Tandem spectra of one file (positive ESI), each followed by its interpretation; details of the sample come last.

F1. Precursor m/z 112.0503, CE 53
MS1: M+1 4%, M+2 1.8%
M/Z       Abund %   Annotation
112.051   100       C4H6N3O+ (precursor)
95.024    44        C4H3N2O+ loss of NH3
69.045    10        C3H5N2+ loss of HNCO
94.040    6         C4H4N3+ loss of H2O
68.013    6         C3H2NO+ loss of CH4N2
67.029    5         C3H3N2+ loss of CH3NO
52.019    3         C3H2N+ loss of CH4N2O
Which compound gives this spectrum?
Neutral formula C4H5N3O ([M+H]+); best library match Cytosine, SMILES Nc1ccnc(=O)[nH]1. (Organoheterocyclic compounds > Diazines). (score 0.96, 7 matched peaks). Eluted at 8.7 min.

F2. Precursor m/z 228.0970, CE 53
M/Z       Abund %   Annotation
112.051   100       C4H6N3O+
95.024    30        C4H3N2O+
114.067   14
115.070   9
69.045    8         C3H5N2+
94.040    5         C4H4N3+
Best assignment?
[M+H]+, C9H13N3O4, N=c1ccn(C2CC(O)C(CO)O2)c(O)n1, Deoxycytidine [level 2]. Class: Nucleosides, nucleotides, and analogues > Pyrimidine nucleosides. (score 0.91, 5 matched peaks). Eluted at 8.7 min.

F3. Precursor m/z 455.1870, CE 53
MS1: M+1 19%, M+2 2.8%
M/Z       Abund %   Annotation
112.051   100       C4H6N3O+
95.024    27        C4H3N2O+
228.098   8         C9H14N3O4+
69.045    8         C3H5N2+
94.040    4         C4H4N3+
What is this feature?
The ion is C18H27N6O8+. Eluted at 8.7 min.
Chance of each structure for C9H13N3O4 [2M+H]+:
  Deoxycytidine, N=c1ccn(C2CC(O)C(CO)O2)c(O)n1 0.30
  CC1OC(n2ccc(N)nc2=O)C(O)C1O 0.24
  CC1OC(n2ccc(N)nc2=O)OC1CO 0.04
  Pentopyranine-C, N=c1ccn(C2OCC(O)CC2O)c(O)n1 0.03
  not listed 0.39

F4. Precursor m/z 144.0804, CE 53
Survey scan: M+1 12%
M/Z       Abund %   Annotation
103.055   100       C8H7+ loss of C2H3N
95.049    42
105.045   12
53.039    10        C4H5+ loss of C6H5N
77.039    6         C6H5+ loss of C4H5N
51.023    4         C4H3+ loss of C6H7N
Which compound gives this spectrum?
The ion is C10H10N+. Eluted at 8.4 min.

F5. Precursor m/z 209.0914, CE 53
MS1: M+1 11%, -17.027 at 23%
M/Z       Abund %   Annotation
94.065    100       C6H8N+
91.054    91        C7H7+
146.060   91        C9H8NO+ loss of CH5NO2
118.065   59        C8H8N+ loss of C2H5NO3
120.045   52        C7H6NO+ loss of C3H7NO2
92.050    43        C6H6N+
192.066   36        C10H10NO3+ loss of NH3
74.024    32        C2H4NO2+
95.049    27        C6H7O+
136.076   27        C8H10NO+ loss of C2H3NO2
132.045   25        C8H6NO+ loss of C2H7NO2
174.055   25        C10H8NO2+ loss of H2O + NH3
65.039    24        C5H5+
117.058   20        C8H7N+•
Annotation?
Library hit: Kynurenine; C10H12N2O3; [M+H]+; Nc1ccccc1C(=O)CC(N)C(=O)O. (Organic oxygen compounds > Organooxygen compounds). Eluted at 8.6 min.

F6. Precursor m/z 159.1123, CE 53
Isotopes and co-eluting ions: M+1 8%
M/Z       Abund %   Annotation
72.081    100       C4H10N+ loss of C3H5NO2
55.055    49        C4H7+
159.113   33        C7H15N2O2+ (precursor)
113.108   29        C6H13N2+ loss of CH2O2
59.050    8         C3H7O+
57.058    4
118.086   4         C5H12NO2+ loss of C2H3N
Best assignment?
Likely formula C7H14N2O2 ([M+H]+, ion C7H15N2O2+). Class: Carboxylic acids and derivatives. Eluted at 8.6 min.
Chance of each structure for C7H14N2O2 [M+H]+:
  C=C(N)NC(C(=O)O)C(C)C (in silico) 0.22
  not listed 0.78

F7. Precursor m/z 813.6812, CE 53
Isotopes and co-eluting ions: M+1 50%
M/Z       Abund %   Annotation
86.097    100       C5H12N+
98.984    99        H4O4P+
125.000   62        C2H6O4P+
184.074   62        C5H15NO4P+
71.073    60
813.685   46        C47H94N2O6P+ (precursor)
60.081    23        C3H10N+
104.107   10        C5H14NO+
58.065    5         C3H8N+
Which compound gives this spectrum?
sphingomyelin; SM 42:2;O2; C47H93N2O6P; [M+H]+. Eluted at 8.8 min.

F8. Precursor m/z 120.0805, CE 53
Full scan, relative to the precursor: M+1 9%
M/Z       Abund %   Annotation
120.081   100       C8H10N+ (precursor)
103.055   77        C8H7+ loss of NH3
95.049    32
91.055    20        C7H7+ loss of CH3N
93.070    10        C7H9+ loss of HCN
105.045   9
53.039    8         C4H5+ loss of C4H5N
77.039    5         C6H5+ loss of C2H5N
Annotation?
The ion is C8H10N+. May be an in-source fragment. Eluted at 8.5 min.

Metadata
Organism: Rattus norvegicus
Instrument: Thermo Q Exactive Orbitrap
Preparation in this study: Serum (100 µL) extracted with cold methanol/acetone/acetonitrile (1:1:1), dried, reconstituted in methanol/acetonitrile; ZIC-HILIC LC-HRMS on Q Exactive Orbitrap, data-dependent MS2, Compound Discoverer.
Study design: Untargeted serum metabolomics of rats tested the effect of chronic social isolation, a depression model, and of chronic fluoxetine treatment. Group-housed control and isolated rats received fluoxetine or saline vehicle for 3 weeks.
Sample metadata: treatment: vehicle (saline); time: 3 weeks treatment; health: chronic social isolation (depression model); material: serum
Dataset: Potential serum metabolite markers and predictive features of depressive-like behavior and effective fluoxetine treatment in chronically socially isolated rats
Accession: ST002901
